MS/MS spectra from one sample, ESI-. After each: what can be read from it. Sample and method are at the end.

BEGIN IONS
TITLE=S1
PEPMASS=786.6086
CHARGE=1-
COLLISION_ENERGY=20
59.0137 7 C2H3O2-
89.0249 5 C3H5O3-
113.0241 3
179.0559 2
726.5885 100 C42H80NO8- loss of C2H4O2
727.5919 16
END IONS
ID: [M+CH3COO]- of HexCer 36:1;O2, C42H81NO8. RT 557 s.

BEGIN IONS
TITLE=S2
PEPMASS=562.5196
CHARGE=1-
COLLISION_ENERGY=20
216.0823 1
235.2058 7 C16H27O-
258.2598 1
261.2219 7 C18H29O-
262.2256 1
265.2532 2 C18H33O-
266.2519 2
267.2530 1
282.2781 6
283.2649 2 C18H35O2-
308.2940 18 C20H38NO-
324.2864 6
365.3671 1
494.0433 1
514.4976 3 C35H64NO- loss of CH4O2
532.5093 6 C35H66NO2- loss of CH2O
537.9214 2
562.5203 100 C36H68NO3- precursor
END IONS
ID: Composition C36H68NO3-; not identified further. RT 558 s.

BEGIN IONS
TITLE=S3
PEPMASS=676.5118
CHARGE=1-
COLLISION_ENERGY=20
68.9961 12 CF3-
112.9855 100 C2F3O2-
END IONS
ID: [M+CF3COO]- of Cer 36:2;O2, C36H69NO3. Another ion of the same compound would help confirm this. RT 558 s.

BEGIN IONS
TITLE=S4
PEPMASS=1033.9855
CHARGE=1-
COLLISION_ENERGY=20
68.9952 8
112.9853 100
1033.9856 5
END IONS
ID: Unassigned. RT 564 s.

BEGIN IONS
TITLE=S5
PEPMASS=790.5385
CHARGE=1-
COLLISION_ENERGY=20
61.9862 1
177.1651 1 C13H21-
196.0354 1
229.1940 1
230.1997 1
249.1730 1
255.2188 1
283.2424 7 C21H31-
283.2632 11 C18H35O2-
327.2320 23 C22H31O2-
328.2383 1
337.6938 1
369.3417 1
480.3068 4 C23H47NO7P-
506.2757 1
566.0202 2
703.6652 1
790.5381 100 C45H77NO8P- precursor
END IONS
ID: Composition C45H77NO8P-; not identified further. Class: Glycerophospholipids. RT 573 s.

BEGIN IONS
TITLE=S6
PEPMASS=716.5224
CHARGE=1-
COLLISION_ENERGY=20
47.0523 2
140.0120 2 C2H7NO4P-
160.2070 2
255.2319 15 C16H31O2-
256.2335 1
281.2489 44 C18H33O2-
282.2487 2
357.9311 1
392.2836 1
434.2665 2
452.2824 2
453.9398 2
460.2772 1
460.3368 1
478.3209 1
599.9812 1
684.3953 1
716.5222 100 C39H75NO8P- precursor
END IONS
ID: Lipid: PE 16:0_18:1 (C39H76NO8P, [M-H]-). RT 583 s.

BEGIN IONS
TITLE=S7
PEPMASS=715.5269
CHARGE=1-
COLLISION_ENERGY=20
281.2483 62 C18H33O2-
282.2477 2
283.2641 22 C18H35O2-
284.2638 2
387.0265 2
451.2799 2
469.9450 2
715.5284 100 C40H76O8P- precursor
END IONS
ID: Likely formula C40H77O8P ([M-H]-, ion C40H76O8P-). Class: Glycerophospholipids. RT 601 s.
Ranked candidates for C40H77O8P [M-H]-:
CCCCCCCCC=CCCCCCCCC(=O)OCC(COP(=O)(O)OC)OC(=O)CCCCCCCCCCCCCCCCC (in silico) 0.10
CCCCCCCCC=CCCCCCCCCCC(=O)OC(COC(=O)CCCCCCCCCCCCCCC)COP(=O)(O)OC 0.03
none of these 0.87

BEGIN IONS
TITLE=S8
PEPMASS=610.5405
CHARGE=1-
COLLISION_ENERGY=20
59.0138 21 C2H3O2-
308.2960 3
550.5196 100 C35H68NO3- loss of C2H4O2
551.5233 17
END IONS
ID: Composition C37H72NO5-; not identified further. Class: Sphingolipids. RT 606 s.

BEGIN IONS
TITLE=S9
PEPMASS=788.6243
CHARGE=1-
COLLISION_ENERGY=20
59.0136 5 C2H3O2-
89.0236 4 C3H5O3-
101.0226 3
119.0351 3
566.5574 2
701.5103 10
728.6033 100 C42H82NO8- loss of C2H4O2
729.6076 10
END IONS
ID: [M+CH3COO]- of HexCer 36:0;O2, C42H83NO8. RT 614 s.

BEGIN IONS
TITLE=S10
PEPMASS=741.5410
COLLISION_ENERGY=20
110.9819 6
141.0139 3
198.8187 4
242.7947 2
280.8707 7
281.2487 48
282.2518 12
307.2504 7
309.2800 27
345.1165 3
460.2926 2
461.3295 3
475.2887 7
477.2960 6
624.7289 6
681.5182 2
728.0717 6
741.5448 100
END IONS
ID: No annotation. RT 614 s.

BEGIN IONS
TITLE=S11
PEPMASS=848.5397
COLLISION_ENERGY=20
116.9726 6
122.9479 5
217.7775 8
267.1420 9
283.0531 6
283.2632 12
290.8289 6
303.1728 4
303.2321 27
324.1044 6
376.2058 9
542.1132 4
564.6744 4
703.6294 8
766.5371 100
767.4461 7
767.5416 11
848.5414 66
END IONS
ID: No annotation. RT 615 s.

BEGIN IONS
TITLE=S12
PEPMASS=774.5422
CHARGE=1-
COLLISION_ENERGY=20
61.9888 1
67.0551 1 C5H7-
145.0997 1
173.0979 1
196.0356 1
280.1662 1
283.2441 7
327.2321 24 C22H31O2-
328.2364 2
403.2648 1 C28H35O2-
446.3043 3 C23H45NO5P-
464.3133 3 C23H47NO6P-
485.2620 1
513.3370 1
606.0164 2
720.3666 1
756.8933 1
774.5427 100 C45H77NO7P- precursor
END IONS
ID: Composition C45H77NO7P-; not identified further. Class: Glycerophospholipids. RT 654 s.

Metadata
Species named by the depositors: Mesocricetus auratus
Instrument: Agilent 6545 QTOF
Study design: Untargeted lipidomics of Syrian hamster brain across hibernation stages: torpor, arousal and euthermic control. The study uses iterative MS/MS to annotate brain lipids and re-identify a methylated lysophosphatidic acid that increases in torpor.
Sample metadata: chromatography: Reversed phase; Agilent InfinityLab Poroshell 120 EC-C18 (100 x 3mm,2.7um); material: Brain
Data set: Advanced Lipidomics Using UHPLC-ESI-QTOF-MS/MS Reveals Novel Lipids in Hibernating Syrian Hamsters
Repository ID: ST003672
